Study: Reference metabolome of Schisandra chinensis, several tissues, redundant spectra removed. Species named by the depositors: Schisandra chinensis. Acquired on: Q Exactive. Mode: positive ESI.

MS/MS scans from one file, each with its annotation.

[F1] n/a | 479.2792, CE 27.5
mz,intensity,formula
461.2686,100,C30H37O4+ (loss of H2O)
479.2803,58,C30H39O5+ precursor
95.0862,54,C7H11+
321.1852,45,C22H25O2+
207.1171,42,C16H15+
235.1485,42,C18H19+
221.1326,41,C17H17+
193.1012,40,C15H13+
93.0706,40,C7H9+
219.1166,36,C17H15+
195.1169,35,C15H15+
209.1327,35,C16H17+
169.1010,33,C13H13+
143.0858,33,C11H11+
157.1014,32,C12H13+
107.0860,32,C8H11+
435.2488,31,
233.1324,31,C18H17+
105.0703,30,C8H9+
91.0549,29,C7H7+
119.0858,29,C9H11+
443.2586,29,C30H35O3+ (loss of 2 H2O)
145.1010,29,C11H13+
261.1646,28,C20H21+
67.0551,28,C5H7+
181.1011,27,C14H13+
83.0500,26,C5H7O+
155.0859,25,C12H11+
131.0860,24,C10H11+
295.1697,24,C20H23O2+
133.1014,23,C10H13+
81.0705,23,C6H9+
433.2732,23,C29H37O3+ (loss of CH2O2)
183.1171,22,C14H15+
171.1171,21,C13H15+
205.1022,21,C16H13+
What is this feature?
Composition C30H39O5+; not identified further. Confidence 1.00.

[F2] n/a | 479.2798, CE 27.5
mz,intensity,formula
479.2797,100,C30H39O5+ precursor
461.2691,37,C30H37O4+ (loss of H2O)
157.1013,21,C12H13+
83.0498,18,C5H7O+
81.0705,17,C6H9+
95.0860,17,C7H11+
119.0857,15,C9H11+
155.0857,14,C12H11+
93.0704,14,C7H9+
105.0703,14,C8H9+
67.0551,13,C5H7+
109.0652,13,C7H9O+
195.1167,13,C15H15+
91.0547,13,C7H7+
209.1325,12,C16H17+
111.0444,12,C6H7O2+
169.1011,12,C13H13+
171.1170,11,C13H15+
133.1012,10,C10H13+
79.0549,10,C6H7+
221.1325,10,C17H17+
107.0859,10,C8H11+
207.1170,9,C16H15+
323.2003,9,C22H27O2+
443.2595,9,C30H35O3+ (loss of 2 H2O)
55.0551,9,C4H7+
145.1012,9,C11H13+
181.1012,9,C14H13+
193.1017,9,C15H13+
143.0857,9,C11H11+
219.1173,8,C17H15+
235.1482,8,C18H19+
131.0857,8,C10H11+
183.1169,7,C14H15+
129.0703,7,C10H9+
197.1328,7,C15H17+
What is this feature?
Composition C30H39O5+; not identified further. Confidence 1.00.

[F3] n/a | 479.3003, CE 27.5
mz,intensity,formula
299.2369,100,C21H31O+
97.0653,88,C6H9O+
109.0652,71,C7H9O+
85.0290,57,C4H5O2+
281.2264,40,C21H29+
81.0705,33,C6H9+
317.2472,30,C21H33O2+
69.0343,24,C4H5O+
95.0860,23,C7H11+
97.0290,22,C5H5O2+
479.3014,21,C27H43O7+ precursor
93.0704,18,C7H9+
123.0806,18,C8H11O+
121.1014,17,C9H13+
127.0391,17,C6H7O3+
79.0549,17,C6H7+
105.0703,17,C8H9+
107.0860,16,C8H11+
109.1015,16,C8H13+
133.1014,15,C10H13+
119.0859,15,C9H11+
145.0497,14,C6H9O4+
149.0962,14,
121.0650,14,
83.0499,13,C5H7O+
147.1169,12,C11H15+
67.0551,12,C5H7+
173.1327,12,C13H17+
81.0342,11,C5H5O+
149.1323,11,C11H17+
159.1169,11,C12H15+
91.0546,11,C7H7+
131.0856,10,C10H11+
145.1012,9,C11H13+
185.1328,9,C14H17+
137.0598,9,C8H9O2+
Best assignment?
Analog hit: testosterone glucoside | CC12CCC(=O)C=C1CCC1C2CCC2(C)C(OC3OC(CO)C(O)C(O)C3O)CCC12 | [M+H]+ | delta +28.0313 | +C2H4. So [M+H]+ of C27H42O7. The formula is firmer than the structure.

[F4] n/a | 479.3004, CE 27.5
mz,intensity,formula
299.2369,100,C21H31O+
97.0653,73,C6H9O+
109.0652,54,C7H9O+
85.0291,44,C4H5O2+
281.2264,35,C21H29+
317.2476,30,C21H33O2+
479.3006,28,C27H43O7+ precursor
81.0706,24,C6H9+
69.0343,19,C4H5O+
95.0861,19,C7H11+
93.0704,18,C7H9+
97.0290,17,C5H5O2+
123.0807,15,C8H11O+
105.0703,15,C8H9+
107.0860,15,C8H11+
79.0549,14,C6H7+
121.1014,14,C9H13+
119.0858,13,C9H11+
67.0551,13,C5H7+
109.1015,13,C8H13+
145.0496,12,C6H9O4+
149.0962,11,
133.1012,11,C10H13+
127.0391,10,C6H7O3+
81.0342,10,C5H5O+
91.0548,10,C7H7+
83.0498,10,C5H7O+
131.0857,10,C10H11+
173.1327,9,C13H17+
121.0651,9,
149.1326,9,C11H17+
157.1014,8,C12H13+
145.1012,8,C11H13+
147.1171,8,C11H15+
171.1169,8,C13H15+
69.0707,7,
What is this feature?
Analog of testosterone glucoside (CC12CCC(=O)C=C1CCC1C2CCC2(C)C(OC3OC(CO)C(O)C(O)C3O)CCC12); mass difference +28.0313, +C2H4. That gives C27H42O7 ([M+H]+). The link is tentative.

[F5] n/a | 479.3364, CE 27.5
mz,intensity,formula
479.3370,100,C28H47O6+ precursor
461.3259,76,C28H45O5+ (loss of H2O)
195.0652,48,C10H11O4+
81.0706,30,C6H9+
95.0860,26,C7H11+
223.0958,25,
209.0806,24,C11H13O4+
181.0496,23,C9H9O4+
237.1108,20,
443.3163,20,C28H43O4+ (loss of 2 H2O)
67.0550,17,C5H7+
69.0707,14,C5H9+
99.0081,13,C4H3O3+
431.3148,13,
251.1266,11,
55.0551,11,C4H7+
93.0704,11,C7H9+
461.2679,11,
109.1017,10,C8H13+
189.0911,9,C12H13O2+
91.0548,7,C7H7+
105.0701,7,C8H9+
249.1093,7,
79.0548,6,C6H7+
119.0860,6,C9H11+
145.1011,6,C11H13+
107.0859,6,C8H11+
83.0862,6,C6H11+
157.1011,6,C12H13+
265.1433,6,C15H21O4+
462.3305,6,
443.2572,5,
123.1170,5,C9H15+
143.0855,5,C11H11+
195.1165,5,C15H15+
267.1378,5,
What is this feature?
Composition C28H47O6+; not identified further. Confidence 0.97.

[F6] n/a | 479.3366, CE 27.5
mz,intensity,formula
461.3257,100,C28H45O5+ (loss of H2O)
81.0705,38,C6H9+
195.0652,34,C10H11O4+
95.0861,31,C7H11+
67.0551,28,C5H7+
479.3372,25,C28H47O6+ precursor
461.2669,19,
55.0551,17,C4H7+
93.0704,17,C7H9+
223.0955,16,
69.0708,15,C5H9+
237.1108,15,
91.0548,14,C7H7+
107.0860,14,C8H11+
209.0804,14,C11H13O4+
79.0550,14,C6H7+
105.0703,13,C8H9+
181.0495,12,C9H9O4+
119.0857,12,C9H11+
109.1015,11,C8H13+
462.3289,10,
99.0082,10,C4H3O3+
83.0499,10,C5H7O+
85.0654,9,C5H9O+
443.3154,9,C28H43O4+ (loss of 2 H2O)
131.0860,9,C10H11+
189.0908,9,C12H13O2+
133.1013,8,C10H13+
83.0863,8,C6H11+
157.1019,8,C12H13+
145.1015,8,C11H13+
209.1323,7,C16H17+
143.0857,7,C11H11+
443.2565,7,
195.1167,7,C15H15+
207.1172,7,C16H15+
Identity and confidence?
Composition C28H47O6+; not identified further. Confidence 0.99.

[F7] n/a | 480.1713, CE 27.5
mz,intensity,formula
85.0290,100,C4H5O2+
71.0499,77,C4H7O+
129.0548,45,C6H9O3+
147.0651,25,C6H11O4+
57.0344,10,C3H5O+
155.0338,9,C7H7O4+
137.0232,7,C7H5O3+
127.0391,7,C6H7O3+
83.0498,7,C5H7O+
139.0393,6,C7H7O3+
75.0448,6,C3H7O2+
97.0290,5,C5H5O2+
164.0911,5,C6H14NO4+
111.0446,5,C6H7O2+
287.0562,4,
69.0343,4,
73.0291,3,
Annotation?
C19H30NO13+; most likely C19H26O13 as [M+NH4]+. No structure assigned. Class: Organooxygen compounds. Confidence 0.99.

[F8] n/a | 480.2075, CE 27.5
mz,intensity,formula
85.0291,100,C4H5O2+
71.0499,83,C4H7O+
129.0548,42,C6H9O3+
155.0702,38,C8H11O3+
147.0653,23,C6H11O4+
57.0344,13,C3H5O+
123.0443,13,C7H7O2+
167.0704,12,C9H11O3+
179.0702,9,C10H11O3+
83.0498,8,C5H7O+
69.0343,6,C4H5O+
221.0807,6,C12H13O4+
247.0966,5,C14H15O4+
164.0922,5,C6H14NO4+
318.0695,4,
75.0448,4,C3H7O2+
111.0444,4,
265.1071,3,
283.1184,3,
95.0496,3,
151.0755,3,
What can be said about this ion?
C20H34NO12+; most likely C20H30O12 as [M+NH4]+. No structure assigned. Class: Organooxygen compounds. Confidence 0.98.
Structure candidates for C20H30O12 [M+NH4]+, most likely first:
11% COc1ccc(OC2OC(COC3OC(C)C(O)C(O)C3O)C(O)C(O)C2O)cc1OC
7% COc1ccc(OC2OC(CO)C(O)C(O)C2OC2OC(C)C(O)C(O)C2O)cc1OC (in silico)
3% COc1ccc(OC2OC(COC3OC(C)C(O)C(O)C3O)C(O)C(O)C2O)c(OC)c1 (in silico)
79% something else

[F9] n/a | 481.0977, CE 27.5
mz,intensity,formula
319.0447,100,C15H11O8+
137.0597,22,
153.0182,11,C7H5O4+
85.0289,7,C4H5O2+
245.0447,6,C13H9O5+
320.0479,5,
61.0293,5,C2H5O2+
97.0289,5,C5H5O2+
273.0392,5,C14H9O6+
217.0492,5,C12H9O4+
161.0596,5,
169.1226,4,
Best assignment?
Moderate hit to Myricetin-3-O-galactoside, O=c1c(OC2OC(CO)C(O)C(O)C2O)c(-c2cc(O)c(O)c(O)c2)oc2cc(O)cc(O)c12; C21H20O13 as [M+H]+. The formula is firmer than the structure. (Phenylpropanoids and polyketides / Flavonoids)

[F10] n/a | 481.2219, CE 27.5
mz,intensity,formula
421.2005,100,C26H29O5+ (loss of C2H4O2)
69.0342,95,C4H5O+
139.0753,69,C8H11O2+
481.2219,47,C28H33O7+ precursor
463.2110,28,C28H31O6+ (loss of H2O)
403.1905,24,C26H27O4+ (loss of C2H6O3)
95.0860,16,C7H11+
375.1957,15,C25H27O3+
123.0807,15,C8H11O+
105.0703,13,C8H9+
351.1594,12,C22H23O4+
109.0652,12,C7H9O+
291.1382,12,C20H19O2+
422.2047,11,
435.2164,11,C27H31O5+ (loss of CH2O2)
393.2065,11,C25H29O4+ (loss of C3H4O3)
93.0705,10,C7H9+
357.1849,10,C25H25O2+
445.2010,10,C28H29O5+ (loss of 2 H2O)
263.1430,9,C19H19O+
91.0548,9,C7H7+
209.0963,9,C15H13O+
155.0855,9,C12H11+
169.1011,9,C13H13+
237.1275,8,C17H17O+
171.0804,8,C12H11O+
193.1017,8,C15H13+
437.2358,8,
385.1798,8,C26H25O3+ (loss of C2H8O4)
151.0755,8,C9H11O2+
181.1015,8,C14H13+
417.2068,8,C27H29O4+ (loss of CH2O2 + H2O)
143.0854,8,C11H11+
333.1483,8,C22H21O3+
273.1276,8,C20H17O+
179.0855,7,C14H11+
Which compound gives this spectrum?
Composition C28H33O7+; not identified further. Confidence 0.99.

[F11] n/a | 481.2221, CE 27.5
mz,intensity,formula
137.0597,100,C8H9O2+
421.2005,84,C26H29O5+ (loss of C2H4O2)
81.0706,73,C6H9+
481.2219,69,C28H33O7+ precursor
69.0343,67,C4H5O+
139.0752,41,C8H11O2+
109.0651,39,C7H9O+
403.1898,30,C26H27O4+ (loss of C2H6O3)
463.2095,27,
451.2118,25,C27H31O6+ (loss of CH2O)
95.0860,24,C7H11+
123.0806,20,C8H11O+
173.0961,20,C12H13O+
105.0704,19,C8H9+
93.0705,18,C7H9+
143.0854,18,C11H11+
155.0853,17,C12H11+
91.0547,17,C7H7+
79.0549,16,C6H7+
169.1011,16,C13H13+
291.1372,15,
375.1954,15,C25H27O3+
129.0699,14,C10H9+
405.2073,14,C26H29O4+ (loss of C2H4O3)
67.0550,13,C5H7+
171.0806,13,C12H11O+
263.1437,13,C19H19O+
119.0857,13,C9H11+
265.1224,13,C18H17O2+
351.1591,13,C22H23O4+
193.1013,13,C15H13+
131.0856,13,C10H11+
197.0960,12,C14H13O+
107.0859,11,C8H11+
97.0654,11,C6H9O+
95.0498,11,C6H7O+
What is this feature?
Composition C28H33O7+; not identified further. Confidence 0.99.

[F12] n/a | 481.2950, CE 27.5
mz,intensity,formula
323.2005,100,C22H27O2+
481.2945,73,C30H41O5+ precursor
95.0861,60,C7H11+
157.1013,48,C12H13+
463.2859,48,C30H39O4+ (loss of H2O)
341.2115,46,C22H29O3+
195.1168,40,C15H15+
207.1171,39,C16H15+
221.1331,37,C17H17+
183.1175,36,C14H15+
119.0856,36,C9H11+
109.1017,34,C8H13+
107.0862,33,C8H11+
81.0707,33,C6H9+
209.1328,33,C16H17+
93.0706,31,C7H9+
145.1012,31,C11H13+
105.0704,29,C8H9+
169.1013,28,C13H13+
159.1169,28,C12H15+
67.0549,28,C5H7+
171.1173,27,C13H15+
91.0547,26,C7H7+
155.0856,26,C12H11+
143.0856,25,C11H11+
235.1486,25,C18H19+
133.1010,25,C10H13+
131.0859,25,C10H11+
297.1853,24,C20H25O2+
83.0498,23,C5H7O+
445.2758,22,C30H37O3+ (loss of 2 H2O)
305.1890,21,
79.0549,21,C6H7+
121.1014,21,C9H13+
197.1326,20,C15H17+
223.1472,20,
Identity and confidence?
Composition C30H41O5+; not identified further. Confidence 1.00.

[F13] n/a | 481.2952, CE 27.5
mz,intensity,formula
481.2943,100,C30H41O5+ precursor
463.2841,68,C30H39O4+ (loss of H2O)
169.1014,45,C13H13+
119.0859,43,C9H11+
157.1014,42,C12H13+
95.0862,41,C7H11+
145.1012,40,C11H13+
105.0703,38,C8H9+
93.0705,38,C7H9+
83.0499,37,C5H7O+
183.1168,36,C14H15+
445.2751,34,C30H37O3+ (loss of 2 H2O)
143.0857,32,C11H11+
131.0857,31,C10H11+
133.1012,31,C10H13+
91.0549,29,C7H7+
107.0860,29,C8H11+
171.1167,29,C13H15+
209.1323,28,C16H17+
81.0705,27,C6H9+
159.1173,27,C12H15+
155.0850,25,C12H11+
195.1170,25,C15H15+
181.1017,23,C14H13+
121.1016,21,C9H13+
197.1325,20,C15H17+
223.1475,19,
211.1487,19,C16H19+
111.0444,18,C6H7O2+
173.1323,18,C13H17+
147.1167,18,C11H15+
323.2008,17,C22H27O2+
185.1325,17,C14H17+
403.2630,17,C28H35O2+ (loss of C2H6O3)
199.1486,17,C15H19+
221.1326,16,C17H17+
Which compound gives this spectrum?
Composition C30H41O5+; not identified further. Confidence 1.00.

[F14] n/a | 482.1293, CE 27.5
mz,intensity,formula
123.0443,100,C7H7O2+
313.0552,79,C13H13O9+
165.0184,39,C8H5O4+
183.0290,25,C8H7O5+
297.0607,19,C13H13O8+
233.0443,17,C12H9O5+
223.0239,16,C10H7O6+
295.0449,14,C13H11O8+
447.0919,14,C21H19O11+ (loss of H2O + NH3)
261.0395,12,C13H9O6+
177.0183,11,C9H5O4+
179.0341,11,C9H7O4+
205.0132,10,
191.0342,10,C10H7O4+
139.0390,9,C7H7O3+
267.0496,9,C12H11O7+
249.0393,9,C12H9O6+
205.0493,9,C11H9O4+
277.0345,9,C13H9O7+
151.0389,8,C8H7O3+
147.0440,8,C9H7O2+
163.0391,8,C9H7O3+
429.0809,8,
207.0284,8,C10H7O5+
177.0547,7,C10H9O3+
221.0444,7,C11H9O5+
149.0237,7,C8H5O3+
325.0552,6,C14H13O9+
165.0550,5,C9H9O3+
105.0703,5,C8H9+
55.0187,5,C3H3O+
137.0234,4,C7H5O3+
465.1016,4,
279.0495,4,
203.0341,3,
What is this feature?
C21H24NO12+; most likely C21H20O12 as [M+NH4]+. No structure assigned. Class: Flavonoids. Confidence 0.93.

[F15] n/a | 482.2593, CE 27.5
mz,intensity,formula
153.1273,100,C10H17O+
135.1169,19,C10H15+
85.0291,17,C4H5O2+
81.0705,16,C6H9+
71.0499,14,C4H7O+
97.0288,11,C5H5O2+
93.0704,9,C7H9+
107.0860,9,C8H11+
145.0495,8,C6H9O4+
133.0495,7,C5H9O4+
69.0342,7,C4H5O+
73.0292,7,C3H5O2+
127.0393,6,C6H7O3+
115.0393,4,C5H7O3+
57.0345,4,
79.0549,4,
154.1308,4,
163.0603,3,
Annotation?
C21H40NO11+; most likely C21H36O11 as [M+NH4]+. No structure assigned. Confidence 0.96.
Structure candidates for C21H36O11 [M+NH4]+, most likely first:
13% C=CC1(C)CCC(C(C)(C)OC2OC(COC3OCC(O)(CO)C3O)C(O)C(O)C2O)O1
4% CC1(C)C2CCC(O)(COC3OC(COC4OCC(O)(CO)C4O)C(O)C(O)C3O)C1C2
4% CC1(C)OC2(C)CCC1CC2OC1OC(COC2OCC(O)(CO)C2O)C(O)C(O)C1O
4% Linalool oxide D 3-[apiosyl-(1->6)-glucoside], C=CC1(C)CCC(OC2OC(COC3OCC(O)(CO)C3O)C(O)C(O)C2O)C(C)(C)O1
75% something else

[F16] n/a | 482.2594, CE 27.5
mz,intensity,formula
153.1274,100,C10H17O+
133.0496,23,C5H9O4+
115.0392,20,C5H7O3+
81.0706,19,C6H9+
97.0289,19,C5H5O2+
135.1169,19,C10H15+
85.0291,18,C4H5O2+
69.0343,16,C4H5O+
93.0704,14,C7H9+
71.0499,12,
285.1702,11,C15H25O5+
107.0860,9,C8H11+
87.0446,8,C4H7O2+
81.0343,7,
211.1334,7,
193.1227,6,
79.0548,5,C6H7+
57.0342,5,C3H5O+
95.0495,4,
154.1304,4,
171.1375,4,C10H19O2+
127.0391,3,C6H7O3+
145.0496,3,C6H9O4+
Best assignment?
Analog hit: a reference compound | CC(O)C=CC1C(C)CC(OC2OC(COC3OCC(O)(CO)C3O)C(O)C(O)C2O)CC1(C)C | [M+NH4]+ | delta -42.0470 | -C3H6. Formula C21H36O11, [M+NH4]+. The formula is firmer than the structure.

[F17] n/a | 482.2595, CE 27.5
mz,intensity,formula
153.1274,100,C10H17O+
85.0290,35,C4H5O2+
135.1169,35,C10H15+
107.0859,28,C8H11+
93.0705,24,C7H9+
97.0289,23,C5H5O2+
73.0292,22,C3H5O2+
81.0706,17,C6H9+
69.0343,15,C4H5O+
133.0495,13,C5H9O4+
71.0500,12,C4H7O+
115.0395,12,C5H7O3+
127.0391,12,C6H7O3+
69.0707,12,C5H9+
145.0497,11,C6H9O4+
109.1014,10,C8H13+
57.0343,9,C3H5O+
95.0860,8,C7H11+
79.0549,7,C6H7+
119.0856,7,C9H11+
61.0293,6,C2H5O2+
97.0655,5,C6H9O+
171.1384,5,C10H19O2+
163.0601,5,C6H11O5+
105.0702,5,C8H9+
55.0187,5,C3H3O+
91.0549,4,C7H7+
285.1701,4,C15H25O5+
315.1796,4,
125.1326,3,
71.0135,3,
95.0496,3,
Identity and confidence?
C21H40NO11+; most likely C21H36O11 as [M+NH4]+. No structure assigned. Confidence 0.99.

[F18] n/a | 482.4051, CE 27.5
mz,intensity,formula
89.0603,100,
57.0708,52,C4H9+
133.0860,50,
71.0863,48,C5H11+
85.1018,30,C6H13+
283.1748,28,C12H27O7+
177.1121,20,
465.3792,17,C25H53O7+ (loss of NH3)
69.0707,10,C5H9+
113.1328,6,C8H17+
99.1174,5,C7H15+
239.1484,5,C10H23O6+
55.0551,5,C4H7+
195.1230,4,C8H19O5+
95.0862,4,C7H11+
271.2631,4,
83.0499,4,C5H7O+
93.0705,4,
97.1017,4,
107.0862,3,
119.0858,3,
315.2902,3,
73.0657,3,
121.1013,3,
Best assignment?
C25H56NO7+; most likely C25H52O7 as [M+NH4]+. No structure assigned. Confidence 0.98.
Structure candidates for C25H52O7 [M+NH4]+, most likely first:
30% CCCCCCCCCCCCCOCCOCCOCCOCCOCCOCCO
11% CC(C)CCCCCCCCCCOCCOCCOCCOCCOCCOCCO
59% something else
